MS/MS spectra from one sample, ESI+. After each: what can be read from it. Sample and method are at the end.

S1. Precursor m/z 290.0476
{"peaks": [[132.0456, 10, "C8H6NO+"], [133.0270, 8, "C8H5O2+"], [160.0381, 22, "C9H6NO2+"], [161.0404, 9], [199.0243, 11], [200.0287, 6], [203.0148, 9], [210.0546, 23, "C13H8NO2+"], [211.0625, 8], [212.0690, 7, "C13H10NO2+"], [216.0112, 78, "C11H6NO2S+"], [217.0146, 13], [226.0342, 9, "C13H8NOS+"], [227.0156, 25, "C13H7O2S+"], [228.0146, 9], [229.0182, 9], [230.0244, 6], [244.0418, 100, "C13H10NO2S+"], [245.0454, 19], [246.0416, 7], [274.1430, 9], [290.0475, 15, "C14H12NO4S+ precursor"]]}
-> Ion C14H12NO4S+, likely [M+H]+ of C14H11NO4S; structure open. Likely class: Naphthalenes. RT = 288 s.
Chance of each structure for C14H11NO4S [M+H]+: O=C1C2=C(SCCC(C(=O)O)N2)C(=O)c2ccccc21 (in silico), p=20%; none of these, p=80%

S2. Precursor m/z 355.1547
{"peaks": [[117.0562, 29], [130.0642, 34, "C9H8N+"], [132.0430, 15], [142.0647, 12, "C10H8N+"], [169.0762, 53, "C11H9N2+"], [181.0749, 26, "C12H9N2+"], [183.0912, 19, "C12H11N2+"], [193.0750, 25, "C13H9N2+"], [195.0913, 12, "C13H11N2+"], [209.0947, 26], [210.1024, 64, "C13H12N3+"], [211.1039, 15], [220.0862, 34, "C14H10N3+"], [222.1025, 53, "C14H12N3+"], [223.1101, 100], [224.1140, 12], [238.0972, 68, "C14H12N3O+"], [310.1345, 17, "C21H16N3+"], [327.1595, 42, "C21H19N4+"], [337.1430, 79, "C22H17N4+"], [338.1438, 21], [355.1552, 94, "C22H19N4O+ precursor"]]}
-> Ion C22H19N4O+, likely [M+H]+ of C22H18N4O; structure open. RT = 300 s

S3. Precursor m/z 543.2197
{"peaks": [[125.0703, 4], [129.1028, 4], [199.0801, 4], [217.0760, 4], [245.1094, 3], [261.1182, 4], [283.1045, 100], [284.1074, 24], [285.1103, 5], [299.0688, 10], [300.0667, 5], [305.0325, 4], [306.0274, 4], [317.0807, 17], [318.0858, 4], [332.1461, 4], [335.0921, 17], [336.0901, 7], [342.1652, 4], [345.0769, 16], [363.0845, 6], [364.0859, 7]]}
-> Composition C28H32N4NaO6+; not identified further. Likely class: Carboxylic acids and derivatives. RT = 133 s

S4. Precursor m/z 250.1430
{"peaks": [[75.0431, 5, "C3H7O2+"], [84.0441, 6, "C4H6NO+"], [84.0860, 6], [91.0538, 4, "C7H7+"], [93.0725, 4], [101.0595, 5, "C5H9O2+"], [103.0545, 17, "C8H7+"], [105.0672, 6], [109.1009, 4, "C8H13+"], [110.0664, 4], [120.0472, 5], [120.0800, 100, "C8H10N+"], [121.0807, 12], [166.0830, 10], [166.9770, 5], [178.0920, 6], [182.0912, 8], [185.0658, 5], [203.1196, 4], [206.1165, 5, "C12H16NO2+"], [236.1222, 5], [247.0839, 6]]}
-> Composition C14H20NO3+; not identified further. RT = 271 s

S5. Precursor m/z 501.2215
{"peaks": [[84.0432, 18], [86.0956, 22, "C5H12N+"], [102.0549, 44, "C4H8NO2+"], [110.0709, 15, "C5H8N3+"], [116.0706, 22, "C5H10NO2+"], [120.0803, 17, "C8H10N+"], [129.1028, 12, "C6H13N2O+"], [130.0501, 42, "C5H8NO3+"], [148.0611, 31, "C5H10NO4+"], [183.1499, 14, "C10H19N2O+"], [195.0761, 17, "C9H11N2O3+"], [197.1287, 100, "C10H17N2O2+"], [198.1291, 12], [211.1434, 15, "C11H19N2O2+"], [213.0877, 17, "C9H13N2O4+"], [215.1399, 15, "C10H19N2O3+"], [225.1227, 25, "C11H17N2O3+"], [226.1570, 22], [241.0821, 60, "C10H13N2O5+"], [244.1302, 16, "C10H18N3O4+"], [259.0933, 57, "C10H15N2O6+"], [260.0945, 11]]}
-> Composition C21H33N4O10+; not identified further. RT = 180 s

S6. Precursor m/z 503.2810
{"peaks": [[120.0765, 2, "C3H10N3O2+"], [129.1025, 3, "C6H13N2O+"], [183.1500, 2, "C10H19N2O+"], [184.0732, 4], [196.0930, 3], [235.1009, 3, "C5H16N4NaO5+"], [251.1359, 3], [292.1615, 3, "C13H23N3NaO3+"], [293.1451, 21], [294.1492, 4], [348.1889, 5], [360.2236, 17], [361.2257, 4], [388.2203, 3], [390.1971, 6, "C18H29N3NaO5+"], [406.2286, 31, "C19H33N3NaO5+"], [407.2329, 6], [408.2329, 2], [429.2061, 2, "C20H30N4NaO5+"], [459.2896, 4, "C23H40N4NaO4+"], [475.2825, 4], [503.2808, 100, "C24H40N4NaO6+ precursor"]]}
-> Ion C24H40N4NaO6+, likely [M+Na]+ of C24H40N4O6; structure open. Likely class: Polypeptides. This ion alone may not settle the call. RT = 256 s

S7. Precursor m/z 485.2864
{"peaks": [[81.0678, 2], [87.0435, 3], [95.0849, 3], [98.9829, 12], [109.0992, 3], [123.1168, 4], [151.1458, 3], [155.0110, 11], [172.0964, 3], [173.0192, 5, "C3H10O6P+"], [174.0247, 3], [293.2107, 2], [313.2737, 100, "C19H37O3+"], [314.2773, 20], [315.2761, 2], [482.2613, 3]]}
-> [M+H]+ of C22H45O9P. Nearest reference: LPG 16:0; the fit is partial. Class: lysophosphatidylglycerol. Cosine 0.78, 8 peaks. RT = 413 s

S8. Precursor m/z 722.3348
{"peaks": [[116.0689, 23], [120.0788, 14], [129.1038, 13, "C6H13N2O+"], [136.0758, 42, "C8H10NO+"], [169.1324, 14], [183.1467, 20], [211.1420, 18], [215.1368, 17], [217.1318, 100], [218.1353, 27], [229.1532, 34, "C11H21N2O3+"], [233.1254, 15, "C8H17N4O4+"], [244.1276, 23], [245.1257, 80], [261.1214, 14], [263.1370, 20], [326.2072, 17], [360.1882, 78], [361.1947, 17], [363.1522, 37], [460.2102, 22], [523.2534, 17]]}
-> Ion C37H48N5O10+, likely [M+H]+ of C37H47N5O10; structure open. RT = 257 s

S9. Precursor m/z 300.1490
{"peaks": [[102.0895, 4], [117.0591, 11], [120.0691, 4], [129.0697, 16, "C10H9+"], [130.0660, 9, "C9H8N+"], [154.0641, 8, "C11H8N+"], [155.0712, 5], [156.0798, 22, "C11H10N+"], [168.0790, 19, "C12H10N+"], [169.0772, 5, "C11H9N2+"], [179.0649, 4], [181.0774, 9, "C12H9N2+"], [182.0828, 8], [183.0915, 100, "C12H11N2+"], [184.0952, 16], [195.0905, 25, "C13H11N2+"], [196.0934, 5], [205.0715, 4], [207.0784, 6], [222.1017, 66, "C14H12N3+"], [223.1044, 9], [300.1489, 68, "C20H18N3+ precursor"]]}
-> Ion C20H18N3+, likely [M+H]+ of C20H17N3; structure open. Likely class: Indoles and derivatives. RT = 357 s.
Chance of each structure for C20H17N3 [M+H]+: c1ccc(Cc2cnc(Cc3c[nH]c4ccccc34)cn2)cc1 (in silico), p=22%; none of these, p=78%

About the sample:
Source given for the study: environmental samples
Mass spectrometer: maXis
Preparation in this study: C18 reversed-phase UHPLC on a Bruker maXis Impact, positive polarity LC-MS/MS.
Material: bacterial isolate
Setting: cave
Project: Cave Bacteria Metabolic Profiling
Keywords: Cave Bacteria
MassIVE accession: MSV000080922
